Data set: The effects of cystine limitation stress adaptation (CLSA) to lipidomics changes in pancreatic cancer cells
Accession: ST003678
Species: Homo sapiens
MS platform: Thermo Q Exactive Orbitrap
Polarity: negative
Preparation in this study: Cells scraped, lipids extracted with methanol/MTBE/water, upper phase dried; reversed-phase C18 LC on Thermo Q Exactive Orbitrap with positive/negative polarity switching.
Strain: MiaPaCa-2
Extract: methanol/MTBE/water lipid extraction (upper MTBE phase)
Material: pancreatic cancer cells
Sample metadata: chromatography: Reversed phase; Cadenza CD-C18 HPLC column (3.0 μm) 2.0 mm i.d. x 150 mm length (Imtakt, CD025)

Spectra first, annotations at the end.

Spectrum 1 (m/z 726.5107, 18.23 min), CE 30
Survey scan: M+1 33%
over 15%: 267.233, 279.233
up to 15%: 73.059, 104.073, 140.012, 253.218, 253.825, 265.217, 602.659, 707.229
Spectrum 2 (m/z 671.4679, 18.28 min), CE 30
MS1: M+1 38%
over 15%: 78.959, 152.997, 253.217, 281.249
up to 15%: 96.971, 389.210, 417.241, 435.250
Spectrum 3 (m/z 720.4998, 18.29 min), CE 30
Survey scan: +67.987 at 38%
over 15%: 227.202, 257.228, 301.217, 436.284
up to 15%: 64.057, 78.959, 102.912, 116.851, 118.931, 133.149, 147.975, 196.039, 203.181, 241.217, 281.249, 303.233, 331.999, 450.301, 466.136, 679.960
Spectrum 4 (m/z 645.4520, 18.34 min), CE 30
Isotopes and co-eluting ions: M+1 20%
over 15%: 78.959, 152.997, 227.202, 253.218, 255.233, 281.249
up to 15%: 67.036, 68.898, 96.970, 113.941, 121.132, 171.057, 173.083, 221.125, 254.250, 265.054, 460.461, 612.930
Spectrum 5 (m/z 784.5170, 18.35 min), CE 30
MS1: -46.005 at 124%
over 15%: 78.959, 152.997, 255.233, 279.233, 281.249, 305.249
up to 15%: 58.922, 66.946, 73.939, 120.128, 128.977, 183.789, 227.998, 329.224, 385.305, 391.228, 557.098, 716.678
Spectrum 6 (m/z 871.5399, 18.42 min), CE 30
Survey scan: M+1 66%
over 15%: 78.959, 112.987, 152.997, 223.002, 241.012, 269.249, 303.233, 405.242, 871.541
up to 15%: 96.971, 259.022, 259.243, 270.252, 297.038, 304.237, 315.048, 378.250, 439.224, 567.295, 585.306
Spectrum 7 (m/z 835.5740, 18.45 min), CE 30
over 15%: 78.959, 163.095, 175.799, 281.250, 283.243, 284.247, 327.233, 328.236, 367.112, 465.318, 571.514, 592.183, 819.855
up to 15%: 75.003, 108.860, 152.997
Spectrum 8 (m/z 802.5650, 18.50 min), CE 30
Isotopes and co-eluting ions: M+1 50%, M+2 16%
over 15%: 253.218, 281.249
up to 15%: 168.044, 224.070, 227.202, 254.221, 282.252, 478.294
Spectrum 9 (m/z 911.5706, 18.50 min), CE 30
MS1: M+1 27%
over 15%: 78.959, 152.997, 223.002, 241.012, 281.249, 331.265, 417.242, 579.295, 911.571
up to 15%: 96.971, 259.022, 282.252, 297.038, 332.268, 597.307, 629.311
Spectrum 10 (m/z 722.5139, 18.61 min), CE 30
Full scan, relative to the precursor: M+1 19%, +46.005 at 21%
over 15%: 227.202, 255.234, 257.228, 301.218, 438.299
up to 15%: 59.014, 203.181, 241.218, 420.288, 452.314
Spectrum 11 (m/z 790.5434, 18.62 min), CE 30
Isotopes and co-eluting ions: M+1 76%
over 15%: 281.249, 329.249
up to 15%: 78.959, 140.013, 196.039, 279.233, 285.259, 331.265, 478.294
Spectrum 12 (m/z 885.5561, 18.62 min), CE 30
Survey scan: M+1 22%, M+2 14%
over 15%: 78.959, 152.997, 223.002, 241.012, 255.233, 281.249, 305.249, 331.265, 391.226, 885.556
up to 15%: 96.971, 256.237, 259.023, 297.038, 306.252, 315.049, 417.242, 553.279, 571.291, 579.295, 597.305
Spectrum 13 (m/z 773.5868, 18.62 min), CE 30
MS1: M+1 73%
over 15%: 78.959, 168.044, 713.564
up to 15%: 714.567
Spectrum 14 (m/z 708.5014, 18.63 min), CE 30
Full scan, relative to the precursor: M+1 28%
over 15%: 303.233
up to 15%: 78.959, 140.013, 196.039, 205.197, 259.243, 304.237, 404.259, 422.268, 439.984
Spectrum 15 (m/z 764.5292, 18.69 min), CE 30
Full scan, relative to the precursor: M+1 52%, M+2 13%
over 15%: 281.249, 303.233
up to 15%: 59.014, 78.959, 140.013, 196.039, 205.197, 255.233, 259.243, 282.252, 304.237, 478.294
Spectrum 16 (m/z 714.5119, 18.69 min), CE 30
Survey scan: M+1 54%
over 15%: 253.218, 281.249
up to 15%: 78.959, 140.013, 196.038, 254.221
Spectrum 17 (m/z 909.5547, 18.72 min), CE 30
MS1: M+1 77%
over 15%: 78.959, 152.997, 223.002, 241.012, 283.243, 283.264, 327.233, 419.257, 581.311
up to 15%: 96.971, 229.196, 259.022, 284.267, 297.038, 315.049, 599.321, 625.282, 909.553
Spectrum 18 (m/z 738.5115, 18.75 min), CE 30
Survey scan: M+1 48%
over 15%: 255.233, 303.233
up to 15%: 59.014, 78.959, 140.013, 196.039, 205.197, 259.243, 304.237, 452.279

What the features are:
1 (726.5107): PE 17:1_18:2, C40H74NO8P, [M-H]-; phosphatidylethanolamine by its class-specific fragments.
Annotated peaks: 279.233 C18H31O2-; 267.233 C17H31O2-
2 (671.4679): [M-H]- of PA 16:1_18:1, C37H69O8P (rule-based lipid annotation).
Annotated peaks: 281.249 C18H33O2-; 253.217 C16H29O2-; 152.997 C3H6O5P-; 96.971 H2O4P-; 78.959 O3P-
3 (720.4998): C41H71NO7P-; most likely C41H72NO7P as [M-H]-. No structure assigned.
Annotated peaks: 450.301 C22H45NO6P-; 436.284 C21H43NO6P-; 303.233 C20H31O2-; 301.217 C20H29O2-; 281.249 C18H33O2-; 257.228 C19H29-; 241.217 C15H29O2-; 227.202 C14H27O2-; 203.181 C15H23-; 196.039 C5H11NO5P-; 78.959 O3P-
4 (645.4520): [M-H]- of PA 32:1, C35H67O8P (rule-based lipid annotation).
Annotated peaks: 281.249 C18H33O2-; 255.233 C16H31O2-; 253.218 C16H29O2-; 227.202 C14H27O2-; 173.083 C8H13O4-; 152.997 C3H6O5P-; 96.970 H2O4P-; 78.959 O3P-
5 (784.5170): Ion formula C42H75NO10P-; adduct and structure open.
Annotated peaks: 329.224 C18H34O3P-; 305.249 C20H33O2-; 281.249 C18H33O2-; 279.233 C18H31O2-; 255.233 C16H31O2-; 152.997 C3H6O5P-; 78.959 O3P-
6 (871.5399): Lipid PI 37:4 (C46H81O13P, [M-H]-); chains and positions are not fixed.
Annotated peaks: 871.541 precursor; 585.306 C26H50O12P-; 567.295 C26H48O11P-; 405.242 C20H38O6P-; 303.233 C20H31O2-; 297.038 C9H14O9P-; 269.249 C17H33O2-; 259.243 C19H31-; 259.022 C6H12O9P-; 241.012 C6H10O8P-; 223.002 C6H8O7P-; 152.997 C3H6O5P-; 96.971 H2O4P-; 78.959 O3P-
7 (835.5740): No annotation.
8 (802.5650): C43H81NO10P-; most likely C42H80NO8P as [M+HCOO]-. No structure assigned. (p = 0.95).
Annotated peaks: 281.249 C18H33O2-; 253.218 C16H29O2-; 168.044 C4H11NO4P-
9 (911.5706): Head-group and chain ions give phosphatidylinositol: PI 18:1_22:4, C49H85O13P, [M-H]-. Chain lengths come from the fragments; sn-positions and double-bond positions are open.
Annotated peaks: 911.571 precursor; 629.311 C31H50O11P-; 579.295 C27H48O11P-; 417.242 C21H38O6P-; 331.265 C22H35O2-; 297.038 C9H14O9P-; 281.249 C18H33O2-; 259.022 C6H12O9P-; 241.012 C6H10O8P-; 223.002 C6H8O7P-; 152.997 C3H6O5P-; 96.971 H2O4P-; 78.959 O3P-
10 (722.5139): C41H73NO7P-; most likely C41H74NO7P as [M-H]-. No structure assigned.
Annotated peaks: 438.299 C21H45NO6P-; 420.288 C21H43NO5P-; 301.218 C20H29O2-; 257.228 C19H29-; 255.234 C16H31O2-; 241.218 C15H29O2-; 227.202 C14H27O2-; 203.181 C15H23-
11 (790.5434): Fragments are those of a phosphatidylethanolamine. Mass fits PE 18:1_22:5, C45H78NO8P, as [M-H]-. Chain lengths come from the fragments; sn-positions and double-bond positions are open.
Annotated peaks: 331.265 C22H35O2-; 329.249 C22H33O2-; 285.259 C21H33-; 281.249 C18H33O2-; 279.233 C18H31O2-; 196.039 C5H11NO5P-; 140.013 C2H7NO4P-
12 (885.5561): C47H82O13P-; most likely C47H83O13P as [M-H]-. No structure assigned. (p = 0.99).
Annotated peaks: 885.556 precursor; 579.295 C27H48O11P-; 553.279 C25H46O11P-; 391.226 C19H36O6P-; 331.265 C22H35O2-; 315.049 C9H16O10P-; 305.249 C20H33O2-; 297.038 C9H14O9P-; 281.249 C18H33O2-; 259.023 C6H12O9P-; 255.233 C16H31O2-; 241.012 C6H10O8P-; 223.002 C6H8O7P-; 152.997 C3H6O5P-; 96.971 H2O4P-; 78.959 O3P-
13 (773.5868): C42H82N2O8P-; most likely C41H81N2O6P as [M+HCOO]-. No structure assigned. Class: Sphingolipids. (p = 0.98).
Annotated peaks: 713.564 C40H78N2O6P-; 168.044 C4H11NO4P-; 78.959 O3P-
14 (708.5014): C40H71NO7P-; most likely C40H72NO7P as [M-H]-. No structure assigned. Class: Glycerophospholipids.
Annotated peaks: 422.268 C20H41NO6P-; 404.259 C20H39NO5P-; 303.233 C20H31O2-; 259.243 C19H31-
15 (764.5292): C43H75NO8P-; most likely C43H76NO8P as [M-H]-. No structure assigned. (p = 1.00).
Annotated peaks: 303.233 C20H31O2-; 281.249 C18H33O2-; 259.243 C19H31-; 196.039 C5H11NO5P-; 140.013 C2H7NO4P-
16 (714.5119): phosphatidylethanolamine; PE 16:1_18:1; C39H74NO8P; [M-H]-. Double-bond positions are not determined.
Annotated peaks: 281.249 C18H33O2-; 253.218 C16H29O2-; 140.013 C2H7NO4P-
17 (909.5547): Head-group and chain ions give phosphatidylinositol: PI 18:0_22:6, C49H83O13P, [M-H]-.
Annotated peaks: 909.553 precursor; 581.311 C27H50O11P-; 419.257 C21H40O6P-; 327.233 C22H31O2-; 315.049 C9H16O10P-; 297.038 C9H14O9P-; 283.264 C18H35O2-; 283.243 C21H31-; 259.022 C6H12O9P-; 241.012 C6H10O8P-; 223.002 C6H8O7P-; 152.997 C3H6O5P-; 78.959 O3P-
18 (738.5115): Level 3: PE 16:0_20:4 | C41H74NO8P | [M-H]-. Chain lengths come from the fragments; sn-positions and double-bond positions are open.
Annotated peaks: 303.233 C20H31O2-; 259.243 C19H31-; 255.233 C16H31O2-; 196.039 C5H11NO5P-; 140.013 C2H7NO4P-
